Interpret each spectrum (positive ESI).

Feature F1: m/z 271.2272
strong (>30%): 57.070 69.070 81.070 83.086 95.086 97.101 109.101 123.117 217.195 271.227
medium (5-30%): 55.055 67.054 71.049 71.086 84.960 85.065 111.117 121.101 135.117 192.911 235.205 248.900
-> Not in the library, but it fragments like FA 18:2;O offset by -26.0157 = -C2H2. Likely C16H30O3, observed as [M+H]+. The scaffold is a hypothesis. Eluted at 2.6 min.
Peaks: 271.227 = C16H31O3+ (precursor); 235.205 = C16H27O+ (2 H2O lost); 217.195 = C16H25+ (3 H2O lost); 135.117 = C10H15+; 123.117 = C9H15+; 121.101 = C9H13+; 111.117 = C8H15+; 109.101 = C8H13+; 97.101 = C7H13+; 95.086 = C7H11+; 85.065 = C5H9O+; 83.086 = C6H11+; 81.070 = C6H9+; 71.086 = C5H11+; 71.049 = C4H7O+; 69.070 = C5H9+; 67.054 = C5H7+; 57.070 = C4H9+; 55.055 = C4H7+

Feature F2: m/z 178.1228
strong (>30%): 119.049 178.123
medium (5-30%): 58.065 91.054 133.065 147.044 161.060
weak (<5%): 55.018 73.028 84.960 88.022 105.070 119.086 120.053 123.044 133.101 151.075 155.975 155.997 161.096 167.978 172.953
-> The ion is C11H16NO+. Confidence 0.96. Eluted at 2.6 min.
Peaks: 178.123 = C11H16NO+ (precursor); 161.096 = C11H13O+ (NH3 lost); 133.101 = C10H13+ (CH3NO lost); 133.065 = C9H9O+ (C2H7N lost); 119.086 = C9H11+ (C2H5NO lost); 119.049 = C8H7O+ (C3H9N lost); 105.070 = C8H9+ (C3H7NO lost); 91.054 = C7H7+ (C4H9NO lost); 58.065 = C3H8N+; 55.018 = C3H3O+
Candidates for C11H16NO [M]+, with the chance of each: 0.12 (2-formylphenyl)methyl-trimethylazanium, C[N+](C)(C)Cc1ccccc1C=O; 0.04 trimethyl(phenacyl)azanium, C[N+](C)(C)CC(=O)c1ccccc1; 0.03 (3-formylphenyl)methyl-trimethylazanium, C[N+](C)(C)Cc1cccc(C=O)c1; 0.81 none of these

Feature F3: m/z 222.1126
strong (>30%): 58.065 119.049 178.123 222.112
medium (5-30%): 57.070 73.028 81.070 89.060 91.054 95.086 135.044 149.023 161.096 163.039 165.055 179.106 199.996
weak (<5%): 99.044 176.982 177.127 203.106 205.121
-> The ion is C12H16NO3+. Confidence 0.99. Eluted at 2.7 min.
Peaks: 222.112 = C12H16NO3+ (precursor); 179.106 = C11H15O2+ (HNCO lost); 178.123 = C11H16NO+ (CO2 lost); 165.055 = C9H9O3+ (C3H7N lost); 163.039 = C9H7O3+ (C3H9N lost); 161.096 = C11H13O+ (CH3NO2 lost); 149.023 = C8H5O3+ (C4H11N lost); 135.044 = C8H7O2+ (C4H9NO lost); 119.049 = C8H7O+; 99.044 = C5H7O2+; 95.086 = C7H11+; 91.054 = C7H7+; 81.070 = C6H9+; 73.028 = C3H5O2+; 58.065 = C3H8N+; 57.070 = C4H9+

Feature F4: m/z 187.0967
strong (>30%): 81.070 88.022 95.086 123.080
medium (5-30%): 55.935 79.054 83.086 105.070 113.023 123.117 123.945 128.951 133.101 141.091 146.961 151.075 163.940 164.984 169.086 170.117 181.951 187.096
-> C9H15O4+; most likely C9H14O4 as [M+H]+. No structure assigned. Confidence 0.92. Eluted at 2.7 min.
Peaks: 187.096 = C9H15O4+ (precursor); 169.086 = C9H13O3+ (H2O lost); 151.075 = C9H11O2+ (2 H2O lost); 141.091 = C8H13O2+ (CH2O2 lost); 123.080 = C8H11O+ (CH2O2 + H2O lost); 113.023 = C5H5O3+ (C4H10O lost); 105.070 = C8H9+ (CH6O4 lost); 95.086 = C7H11+ (C2H4O4 lost); 83.086 = C6H11+; 81.070 = C6H9+; 79.054 = C6H7+

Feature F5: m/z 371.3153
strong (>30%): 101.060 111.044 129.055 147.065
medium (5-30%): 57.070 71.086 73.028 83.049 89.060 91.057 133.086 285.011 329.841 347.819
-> Level 3: C22H42O4 | [M+H]+ | Di(2-ethylhexyl) adipate or isomer | CCCCC(CC)COC(=O)CCCCC(=O)OCC(CC)CCCC. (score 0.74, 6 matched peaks). Eluted at 2.9 min.
Peaks: 147.065 = C6H11O4+; 129.055 = C6H9O3+; 111.044 = C6H7O2+; 101.060 = C5H9O2+; 71.086 = C5H11+; 57.070 = C4H9+

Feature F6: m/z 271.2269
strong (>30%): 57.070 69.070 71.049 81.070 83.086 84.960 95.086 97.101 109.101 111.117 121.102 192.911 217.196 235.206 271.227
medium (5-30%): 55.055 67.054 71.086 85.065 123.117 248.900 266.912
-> Level 3: related to the [M+H-H2O]+ ion of 9,10-Dihydroxystearic acid, CCCCCCCCC(O)C(O)CCCCCCCC(=O)O, with -C2H4 (-28.0313 Da). That gives C16H31O3+. The link is tentative. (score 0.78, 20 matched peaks). Eluted at 2.7 min.
Peaks: 271.227 = C16H31O3+ (precursor); 235.206 = C16H27O+ (2 H2O lost); 217.196 = C16H25+ (3 H2O lost); 123.117 = C9H15+; 111.117 = C8H15+; 109.101 = C8H13+; 97.101 = C7H13+; 95.086 = C7H11+; 83.086 = C6H11+; 81.070 = C6H9+; 71.086 = C5H11+; 69.070 = C5H9+; 67.054 = C5H7+; 57.070 = C4H9+; 55.055 = C4H7+

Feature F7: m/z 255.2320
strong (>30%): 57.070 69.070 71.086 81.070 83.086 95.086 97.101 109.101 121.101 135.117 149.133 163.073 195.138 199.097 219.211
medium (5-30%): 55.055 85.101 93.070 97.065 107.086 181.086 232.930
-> The ion is C16H31O2+. Confidence 1.00. Eluted at 2.6 min.
Peaks: 219.211 = C16H27+ (2 H2O lost); 135.117 = C10H15+; 121.101 = C9H13+; 109.101 = C8H13+; 107.086 = C8H11+; 97.101 = C7H13+; 97.065 = C6H9O+; 95.086 = C7H11+; 93.070 = C7H9+; 85.101 = C6H13+; 83.086 = C6H11+; 81.070 = C6H9+; 71.086 = C5H11+; 69.070 = C5H9+; 57.070 = C4H9+; 55.055 = C4H7+

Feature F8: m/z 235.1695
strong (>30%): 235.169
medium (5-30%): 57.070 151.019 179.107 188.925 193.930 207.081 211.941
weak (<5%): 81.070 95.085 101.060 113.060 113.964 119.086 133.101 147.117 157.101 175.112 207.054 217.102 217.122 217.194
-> The ion is C15H23O2+. Confidence 0.93. Eluted at 2.7 min.
Peaks: 235.169 = C15H23O2+ (precursor); 179.107 = C11H15O2+ (C4H8 lost); 175.112 = C12H15O+ (C3H8O lost); 157.101 = C12H13+ (C3H10O2 lost); 147.117 = C11H15+ (C4H8O2 lost); 133.101 = C10H13+; 119.086 = C9H11+; 113.060 = C6H9O2+; 101.060 = C5H9O2+; 95.085 = C7H11+; 81.070 = C6H9+; 57.070 = C4H9+

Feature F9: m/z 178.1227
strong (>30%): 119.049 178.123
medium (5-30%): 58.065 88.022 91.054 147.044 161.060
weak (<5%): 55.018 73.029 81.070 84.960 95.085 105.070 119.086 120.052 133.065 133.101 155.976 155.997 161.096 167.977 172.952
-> The ion is C11H16NO+. Confidence 1.00. Eluted at 2.8 min.
Peaks: 178.123 = C11H16NO+ (precursor); 161.096 = C11H13O+ (NH3 lost); 133.101 = C10H13+ (CH3NO lost); 133.065 = C9H9O+ (C2H7N lost); 119.086 = C9H11+ (C2H5NO lost); 119.049 = C8H7O+ (C3H9N lost); 105.070 = C8H9+ (C3H7NO lost); 95.085 = C7H11+ (C4H5NO lost); 91.054 = C7H7+ (C4H9NO lost); 81.070 = C6H9+ (C5H7NO lost); 58.065 = C3H8N+; 55.018 = C3H3O+
Candidates for C11H16NO [M]+, with the chance of each: 0.16 (2-formylphenyl)methyl-trimethylazanium, C[N+](C)(C)Cc1ccccc1C=O; 0.09 trimethyl(phenacyl)azanium, C[N+](C)(C)CC(=O)c1ccccc1; 0.06 (3-formylphenyl)methyl-trimethylazanium, C[N+](C)(C)Cc1cccc(C=O)c1; 0.69 none of these

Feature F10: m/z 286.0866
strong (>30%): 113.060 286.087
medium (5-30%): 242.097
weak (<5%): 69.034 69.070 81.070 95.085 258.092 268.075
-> Formula C19H11NO2 ([M+H]+), rings plus double bonds: 15. No structure assigned. Eluted at 2.7 min.
Peaks: 286.087 = C19H12NO2+ (precursor); 258.092 = C18H12NO+ (CO lost); 242.097 = C18H12N+ (CO2 lost)

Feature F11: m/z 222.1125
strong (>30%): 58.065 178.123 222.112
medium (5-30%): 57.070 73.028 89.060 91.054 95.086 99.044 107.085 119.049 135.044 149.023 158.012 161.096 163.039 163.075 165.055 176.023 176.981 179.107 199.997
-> The ion is C12H16NO3+. Confidence 0.99. Eluted at 2.8 min.
Peaks: 222.112 = C12H16NO3+ (precursor); 179.107 = C11H15O2+ (HNCO lost); 178.123 = C11H16NO+ (CO2 lost); 165.055 = C9H9O3+ (C3H7N lost); 163.075 = C10H11O2+ (C2H5NO lost); 163.039 = C9H7O3+ (C3H9N lost); 161.096 = C11H13O+ (CH3NO2 lost); 149.023 = C8H5O3+ (C4H11N lost); 135.044 = C8H7O2+ (C4H9NO lost); 119.049 = C8H7O+; 107.085 = C8H11+; 99.044 = C5H7O2+; 95.086 = C7H11+; 91.054 = C7H7+; 73.028 = C3H5O2+; 58.065 = C3H8N+; 57.070 = C4H9+

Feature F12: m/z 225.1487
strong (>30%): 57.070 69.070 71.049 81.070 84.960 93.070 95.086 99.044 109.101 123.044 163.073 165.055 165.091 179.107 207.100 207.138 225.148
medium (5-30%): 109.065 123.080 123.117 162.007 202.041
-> C13H21O3+; most likely C13H20O3 as [M+H]+. No structure assigned. Confidence 0.92. Eluted at 2.8 min.
Peaks: 225.148 = C13H21O3+ (precursor); 207.138 = C13H19O2+ (H2O lost); 179.107 = C11H15O2+ (C2H6O lost); 165.091 = C10H13O2+ (C3H8O lost); 123.117 = C9H15+; 123.080 = C8H11O+; 123.044 = C7H7O2+; 109.101 = C8H13+; 109.065 = C7H9O+; 99.044 = C5H7O2+; 95.086 = C7H11+; 93.070 = C7H9+; 81.070 = C6H9+; 71.049 = C4H7O+; 69.070 = C5H9+; 57.070 = C4H9+

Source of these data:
Mass spectrometer: Q Exactive
Preparation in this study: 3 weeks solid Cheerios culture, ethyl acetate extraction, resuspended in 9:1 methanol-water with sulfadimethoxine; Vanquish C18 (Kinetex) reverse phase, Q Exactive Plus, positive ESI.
Material: altertoxin II
Run type: standard
Extract: ethyl acetate
Method: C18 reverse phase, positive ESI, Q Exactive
Project: Chemical and Genetic Fungal Diversity
MassIVE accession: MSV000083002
